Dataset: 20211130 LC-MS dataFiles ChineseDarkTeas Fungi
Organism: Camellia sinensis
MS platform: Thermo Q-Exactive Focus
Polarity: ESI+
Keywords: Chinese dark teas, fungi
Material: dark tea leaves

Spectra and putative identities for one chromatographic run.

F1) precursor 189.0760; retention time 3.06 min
#1 55.055/94 [C4H7+ (C4H6O5 lost)]
#2 61.029/50
#3 65.039/24
#4 69.034/24
#5 83.049/494 [C5H7O+ (C3H6O4 lost)]
#6 85.029/20 [C4H5O2+ (C4H8O3 lost)]
#7 87.044/99
#8 97.029/81
#9 97.065/57 [C6H9O+ (C2H4O4 lost)]
#10 101.060/20 [C5H9O2+ (C3H4O3 lost)]
#11 110.036/23
#12 111.044/669 [C6H7O2+ (C2H6O3 lost)]
#13 115.075/23 [C6H11O2+ (C2H2O3 lost)]
#14 125.060/129 [C7H9O2+ (CH2O2 + H2O lost)]
#15 129.055/82 [C6H9O3+ (C2H4O2 lost)]
#16 139.039/130
#17 143.071/438 [C7H11O3+ (CH2O2 lost)]
#18 153.055/63 [C8H9O3+ (2 H2O lost)]
#19 171.066/999 [C8H11O4+ (H2O lost)]
#20 189.076/174 [C8H13O5+ precursor]
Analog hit: adipic acid | O=C(O)CCCCC(=O)O | [M+H]+ | delta +42.0106 | +C2H2O. That gives C8H12O5 ([M+H]+). Treat the relationship as a lead only.

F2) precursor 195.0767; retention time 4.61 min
#1 58.066/28
#2 59.037/22
#3 90.047/63
#4 110.071/22
#5 118.042/71
#6 118.065/99 [C8H8N+ (CH3NO3 lost)]
#7 119.073/363 [C8H9N+•]
#8 130.065/66
#9 131.049/25
#10 131.073/38
#11 132.057/262
#12 135.045/61 [C8H7O2+ (CH4N2O lost)]
#13 136.048/146
#14 138.066/120
#15 148.039/28
#16 148.063/33
#17 151.063/78
#18 160.063/23
#19 161.047/20
#20 165.066/999 [C8H9N2O2+ (CH2O lost)]
#21 177.066/33
#22 195.077/290 [C9H11N2O3+ precursor]
The ion is C9H11N2O3+. Confidence 1.00.

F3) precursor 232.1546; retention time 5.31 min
#1 64.909/46
#2 85.029/999 [C4H5O2+ (C7H17NO2 lost)]
#3 147.879/49
#4 173.081/123 [C8H13O4+ (C3H9N lost)]
#5 232.155/674 [C11H22NO4+ precursor]
The ion is C11H22NO4+. Confidence 1.00.

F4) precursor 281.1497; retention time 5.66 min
#1 55.055/140 [C4H7+]
#2 72.081/999 [C4H10N+ valine immonium]
#3 123.044/36 [C7H7O2+ (C7H14N2O2 lost)]
#4 136.076/78 [C8H10NO+ tyrosine immonium]
#5 165.055/23 [C9H9O3+ from *C(Cc1ccc(O)cc1)C(=O)O]
#6 182.082/214 [C9H12NO3+ from *NC(Cc1ccc(O)cc1)C(=O)O]
#7 281.150/124 [C14H21N2O4+ precursor]
[M+H]+ of Val-Tyr (C14H20N2O4); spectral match. CC(C)C(N)C(=O)NC(Cc1ccc(O)cc1)C(=O)O. (Organic acids and derivatives / Carboxylic acids and derivatives)

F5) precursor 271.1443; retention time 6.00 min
#1 58.066/165 [C3H8N+]
#2 75.027/17
#3 83.957/16
#4 124.950/17
#5 146.862/17
#6 154.065/26 [C11H8N+ (C5H11NO2 lost)]
#7 158.097/25 [C11H12N+ (C5H7NO2 lost)]
#8 168.081/43 [C12H10N+ (C4H9NO2 lost)]
#9 182.060/30 [C12H8NO+ (C4H11NO lost)]
#10 196.077/177 [C13H10NO+ (C3H9NO lost)]
#11 271.144/999 [C16H19N2O2+ precursor]
C16H19N2O2+; most likely C16H18N2O2 as [M+H]+. No structure assigned. Confidence 0.76.
Chance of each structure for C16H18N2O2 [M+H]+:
- 0.26 2-anilino-N-(3-hydroxypropyl)benzamide, O=C(NCCCO)c1ccccc1Nc1ccccc1
- 0.03 CN1CC(C(=O)O)CC2c3cccc4[nH]cc(c34)CC21
- 0.03 CCN1CCc2nc3ccccc3c(CC(=O)O)c2C1
- 0.03 Cc1cccc2ccc(C=CC(=O)N(C)CCO)nc12
- 0.65 something else
